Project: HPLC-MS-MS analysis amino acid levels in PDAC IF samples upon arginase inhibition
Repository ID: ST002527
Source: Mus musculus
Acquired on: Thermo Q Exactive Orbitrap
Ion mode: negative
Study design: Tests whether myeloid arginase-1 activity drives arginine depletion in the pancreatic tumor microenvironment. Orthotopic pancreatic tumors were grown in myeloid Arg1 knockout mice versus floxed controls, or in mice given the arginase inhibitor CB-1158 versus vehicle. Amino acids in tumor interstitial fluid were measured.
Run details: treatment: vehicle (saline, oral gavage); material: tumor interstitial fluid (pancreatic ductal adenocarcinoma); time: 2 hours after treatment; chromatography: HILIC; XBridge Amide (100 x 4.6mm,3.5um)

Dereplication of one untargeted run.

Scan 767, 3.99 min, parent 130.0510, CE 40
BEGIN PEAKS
56.973 | 18
88.041 | 100 <C3H6NO2->
103.102 | 20
130.051 | 26 <C5H8NO3- (precursor)>
END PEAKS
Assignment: Composition C5H8NO3-; not identified further. Confidence 0.95.

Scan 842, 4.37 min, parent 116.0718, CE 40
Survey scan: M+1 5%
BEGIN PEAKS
59.014 | 2 <C2H3O2->
70.896 | 1
72.045 | 2 <C3H6NO->
73.030 | 6 <C3H5O2->
74.025 | 5 <C2H4NO2->
88.863 | 1
98.024 | 2
105.011 | 1
109.050 | 1
116.072 | 100 <C5H10NO2- (precursor)>
END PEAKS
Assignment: Composition C5H10NO2-; not identified further. Confidence 1.00.

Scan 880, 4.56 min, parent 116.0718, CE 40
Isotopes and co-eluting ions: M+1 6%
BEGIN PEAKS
59.014 | 1 <C2H3O2->
72.046 | 2 <C3H6NO->
73.030 | 4 <C3H5O2->
74.025 | 5 <C2H4NO2->
89.015 | 2
98.025 | 3
99.926 | 1
116.072 | 100 <C5H10NO2- (precursor)>
END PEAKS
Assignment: Composition C5H10NO2-; not identified further. Likely class: Carboxylic acids and derivatives. Confidence 1.00.

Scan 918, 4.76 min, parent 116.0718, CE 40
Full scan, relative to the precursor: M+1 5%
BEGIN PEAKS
59.014 | 1 <C2H3O2->
71.940 | 1
73.030 | 6 <C3H5O2->
74.025 | 3 <C2H4NO2->
94.870 | 1
98.025 | 3
99.926 | 3
116.072 | 100 <C5H10NO2- (precursor)>
END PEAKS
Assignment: Composition C5H10NO2-; not identified further. Likely class: Carboxylic acids and derivatives. Confidence 1.00.

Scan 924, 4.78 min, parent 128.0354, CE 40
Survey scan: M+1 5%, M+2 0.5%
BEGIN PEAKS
57.035 | 2 <C3H5O->
67.019 | 1 <C4H3O->
82.030 | 2 <C4H4NO->
128.035 | 100 <C5H6NO3- (precursor)>
END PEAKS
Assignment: Composition C5H6NO3-; not identified further. Likely class: Carboxylic acids and derivatives. Confidence 1.00.

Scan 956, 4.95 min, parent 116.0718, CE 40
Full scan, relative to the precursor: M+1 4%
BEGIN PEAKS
54.895 | 1
59.014 | 2 <C2H3O2->
72.046 | 1 <C3H6NO->
73.030 | 6 <C3H5O2->
74.025 | 4 <C2H4NO2->
89.015 | 2
98.025 | 3
99.926 | 3
111.926 | 1
116.072 | 100 <C5H10NO2- (precursor)>
END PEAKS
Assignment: Composition C5H10NO2-; not identified further. Likely class: Carboxylic acids and derivatives. Confidence 1.00.

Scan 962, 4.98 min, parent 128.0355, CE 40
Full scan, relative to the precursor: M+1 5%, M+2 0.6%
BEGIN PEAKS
57.034 | 2 <C3H5O->
67.019 | 2 <C4H3O->
128.035 | 100 <C5H6NO3- (precursor)>
END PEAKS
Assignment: Composition C5H6NO3-; not identified further. Confidence 0.99.

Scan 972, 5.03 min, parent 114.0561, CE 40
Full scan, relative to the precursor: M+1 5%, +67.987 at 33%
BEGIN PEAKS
53.950 | 1
56.940 | 1
61.886 | 1
66.035 | 1 <C4H4N->
71.014 | 11 <C3H3O2->
82.042 | 1
87.009 | 3
87.982 | 1
114.056 | 100 <C5H8NO2- (precursor)>
END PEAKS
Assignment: C5H8NO2-; most likely C5H9NO2 as [M-H]-. No structure assigned. Confidence 0.93.
Possible structures for C5H9NO2 [M-H]- (probability): 3-aminocyclobutane-1-carboxylic acid, NC1CC(C(=O)O)C1 11%; 4-methylazetidine-2-carboxylic acid, CC1CC(C(=O)O)N1 8%; Proline, O=C(O)C1CCCN1 6%; 1-methylazetidine-2-carboxylic acid, CN1CCC1C(=O)O 4%; not listed 71%

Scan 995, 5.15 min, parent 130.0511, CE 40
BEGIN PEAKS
58.038 | 13
61.988 | 38
63.959 | 14
68.022 | 17
88.041 | 100 <C3H6NO2->
130.051 | 36 <C5H8NO3- (precursor)>
END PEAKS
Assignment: Composition C5H8NO3-; not identified further. Likely class: Carboxylic acids and derivatives. Confidence 0.99.

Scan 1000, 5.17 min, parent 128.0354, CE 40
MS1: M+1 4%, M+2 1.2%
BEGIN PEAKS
57.034 | 5 <C3H5O->
67.019 | 5 <C4H3O->
84.047 | 2
85.030 | 4 <C4H5O2->
128.035 | 100 <C5H6NO3- (precursor)>
END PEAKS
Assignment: Composition C5H6NO3-; not identified further. Confidence 0.99.

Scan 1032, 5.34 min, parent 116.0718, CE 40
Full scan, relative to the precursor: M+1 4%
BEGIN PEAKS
59.014 | 2 <C2H3O2->
72.046 | 3 <C3H6NO->
73.030 | 6 <C3H5O2->
74.025 | 3 <C2H4NO2->
89.015 | 2
98.025 | 2
99.926 | 3
105.048 | 2
116.072 | 100 <C5H10NO2- (precursor)>
END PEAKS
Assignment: Composition C5H10NO2-; not identified further. Likely class: Carboxylic acids and derivatives. Confidence 1.00.

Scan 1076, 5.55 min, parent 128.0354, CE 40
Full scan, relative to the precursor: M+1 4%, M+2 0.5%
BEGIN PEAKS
50.951 | 1
57.034 | 3 <C3H5O->
67.019 | 2 <C4H3O->
82.030 | 2 <C4H4NO->
128.035 | 100 <C5H6NO3- (precursor)>
END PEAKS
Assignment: Composition C5H6NO3-; not identified further. Confidence 0.97.

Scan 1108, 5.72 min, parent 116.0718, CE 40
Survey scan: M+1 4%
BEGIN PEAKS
59.014 | 4 <C2H3O2->
72.046 | 3 <C3H6NO->
73.030 | 6 <C3H5O2->
73.975 | 1
74.025 | 4 <C2H4NO2->
99.009 | 2
99.925 | 2
116.072 | 100 <C5H10NO2- (precursor)>
END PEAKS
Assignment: Composition C5H10NO2-; not identified further. Likely class: Carboxylic acids and derivatives. Confidence 1.00.

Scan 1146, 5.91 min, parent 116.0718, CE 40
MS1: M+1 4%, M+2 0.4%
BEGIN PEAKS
59.014 | 5 <C2H3O2->
71.097 | 1
72.046 | 2 <C3H6NO->
73.030 | 7 <C3H5O2->
74.025 | 5 <C2H4NO2->
98.025 | 3
99.926 | 2
116.072 | 100 <C5H10NO2- (precursor)>
END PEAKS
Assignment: Composition C5H10NO2-; not identified further. Likely class: Carboxylic acids and derivatives. Confidence 1.00.

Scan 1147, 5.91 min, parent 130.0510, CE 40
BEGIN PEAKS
85.066 | 16
88.041 | 100 <C3H6NO2->
88.045 | 14
130.051 | 26 <C5H8NO3- (precursor)>
END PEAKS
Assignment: Composition C5H8NO3-; not identified further. Confidence 0.98.

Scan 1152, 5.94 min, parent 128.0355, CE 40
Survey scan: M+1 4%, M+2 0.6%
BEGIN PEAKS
57.034 | 2 <C3H5O->
65.089 | 1
67.019 | 3 <C4H3O->
82.030 | 3 <C4H4NO->
84.046 | 2 <C4H6NO->
105.127 | 2
128.036 | 100 <C5H6NO3- (precursor)>
END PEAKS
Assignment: Composition C5H6NO3-; not identified further. Likely class: Carboxylic acids and derivatives. Confidence 1.00.

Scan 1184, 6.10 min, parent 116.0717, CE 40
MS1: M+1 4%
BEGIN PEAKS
59.014 | 2 <C2H3O2->
72.046 | 3 <C3H6NO->
73.030 | 4 <C3H5O2->
74.025 | 5 <C2H4NO2->
89.015 | 2
116.072 | 100 <C5H10NO2- (precursor)>
END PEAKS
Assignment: Composition C5H10NO2-; not identified further. Confidence 1.00.

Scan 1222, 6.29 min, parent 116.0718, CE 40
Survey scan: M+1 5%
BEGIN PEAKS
71.050 | 77 <C4H7O->
73.030 | 7 <C3H5O2->
74.025 | 7 <C2H4NO2->
116.072 | 100 <C5H10NO2- (precursor)>
END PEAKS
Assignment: Composition C5H10NO2-; not identified further. Confidence 1.00.
